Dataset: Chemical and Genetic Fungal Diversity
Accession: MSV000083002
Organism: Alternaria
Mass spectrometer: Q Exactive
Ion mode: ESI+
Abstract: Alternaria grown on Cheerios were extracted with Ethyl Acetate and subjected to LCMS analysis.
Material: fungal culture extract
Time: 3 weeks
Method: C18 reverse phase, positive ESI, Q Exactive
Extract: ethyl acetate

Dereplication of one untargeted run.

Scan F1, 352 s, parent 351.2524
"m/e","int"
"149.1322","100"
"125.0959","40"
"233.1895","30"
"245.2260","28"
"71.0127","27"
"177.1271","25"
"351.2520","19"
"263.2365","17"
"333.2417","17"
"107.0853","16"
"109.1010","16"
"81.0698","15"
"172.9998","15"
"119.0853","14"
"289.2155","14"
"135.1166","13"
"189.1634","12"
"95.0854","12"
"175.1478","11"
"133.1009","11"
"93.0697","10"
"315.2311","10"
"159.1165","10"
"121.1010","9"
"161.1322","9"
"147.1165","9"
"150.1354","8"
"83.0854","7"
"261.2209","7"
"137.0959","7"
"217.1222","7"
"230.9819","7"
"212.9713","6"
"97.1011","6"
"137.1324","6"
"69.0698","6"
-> Ion formula C21H35O4+; adduct and structure open.
Peaks:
- 69.0698 C5H9+
- 71.0127 C3H3O2+
- 81.0698 C6H9+
- 83.0854 C6H11+
- 93.0697 C7H9+
- 95.0854 C7H11+
- 97.1011 C7H13+
- 107.0853 C8H11+
- 109.1010 C8H13+
- 119.0853 C9H11+
- 121.1010 C9H13+
- 125.0959 C8H13O+
- 133.1009 C10H13+
- 135.1166 C10H15+
- 137.0959 C9H13O+
- 137.1324 C10H17+
- 147.1165 C11H15+
- 149.1322 C11H17+
- 159.1165 C12H15+
- 161.1322 C12H17+
- 175.1478 C13H19+
- 177.1271 C12H17O+
- 189.1634 C14H21+
- 233.1895 C16H25O+
- 245.2260 C18H29+
- 261.2209 C18H29O+ loss of C3H6O3
- 263.2365 C18H31O+ loss of C3H4O3
- 289.2155 C19H29O2+ loss of C2H6O2
- 315.2311 C21H31O2+ loss of 2 H2O
- 333.2417 C21H33O3+ loss of H2O
- 351.2520 precursor

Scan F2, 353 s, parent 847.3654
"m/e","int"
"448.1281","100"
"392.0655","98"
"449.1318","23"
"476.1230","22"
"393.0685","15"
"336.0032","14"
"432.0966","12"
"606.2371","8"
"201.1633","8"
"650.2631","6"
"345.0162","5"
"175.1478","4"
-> No annotation.

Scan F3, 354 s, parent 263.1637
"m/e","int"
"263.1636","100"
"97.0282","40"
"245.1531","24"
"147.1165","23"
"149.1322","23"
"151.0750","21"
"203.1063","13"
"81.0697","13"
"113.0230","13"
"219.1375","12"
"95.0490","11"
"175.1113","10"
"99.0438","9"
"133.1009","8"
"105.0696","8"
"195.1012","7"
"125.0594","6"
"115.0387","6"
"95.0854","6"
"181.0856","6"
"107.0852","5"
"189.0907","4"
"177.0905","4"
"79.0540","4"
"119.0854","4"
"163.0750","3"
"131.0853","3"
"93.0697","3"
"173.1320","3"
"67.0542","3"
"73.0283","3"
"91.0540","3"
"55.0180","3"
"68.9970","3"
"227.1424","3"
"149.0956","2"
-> Ion formula C16H23O3+; adduct and structure open.
Possible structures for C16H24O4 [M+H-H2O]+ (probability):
- CC1CCCC=CC2CC(O)CC2C(O)C=CC(=O)O1 0.28
- none of these 0.72
Peaks:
- 55.0180 C3H3O+
- 67.0542 C5H7+
- 68.9970 C3HO2+
- 73.0283 C3H5O2+
- 79.0540 C6H7+
- 81.0697 C6H9+
- 91.0540 C7H7+
- 93.0697 C7H9+
- 95.0490 C6H7O+
- 95.0854 C7H11+
- 97.0282 C5H5O2+
- 99.0438 C5H7O2+
- 105.0696 C8H9+
- 107.0852 C8H11+
- 113.0230 C5H5O3+
- 115.0387 C5H7O3+
- 119.0854 C9H11+
- 125.0594 C7H9O2+
- 131.0853 C10H11+
- 133.1009 C10H13+
- 147.1165 C11H15+
- 149.0956 C10H13O+
- 149.1322 C11H17+
- 151.0750 C9H11O2+
- 163.0750 C10H11O2+
- 173.1320 C13H17+ loss of C3H6O3
- 175.1113 C12H15O+ loss of C4H8O2
- 177.0905 C11H13O2+ loss of C5H10O
- 181.0856 C10H13O3+ loss of C6H10
- 189.0907 C12H13O2+ loss of C4H10O
- 195.1012 C11H15O3+ loss of C5H8
- 203.1063 C13H15O2+ loss of C3H8O
- 219.1375 C14H19O2+ loss of C2H4O
- 227.1424 C16H19O+ loss of 2 H2O
- 245.1531 C16H21O2+ loss of H2O
- 263.1636 precursor
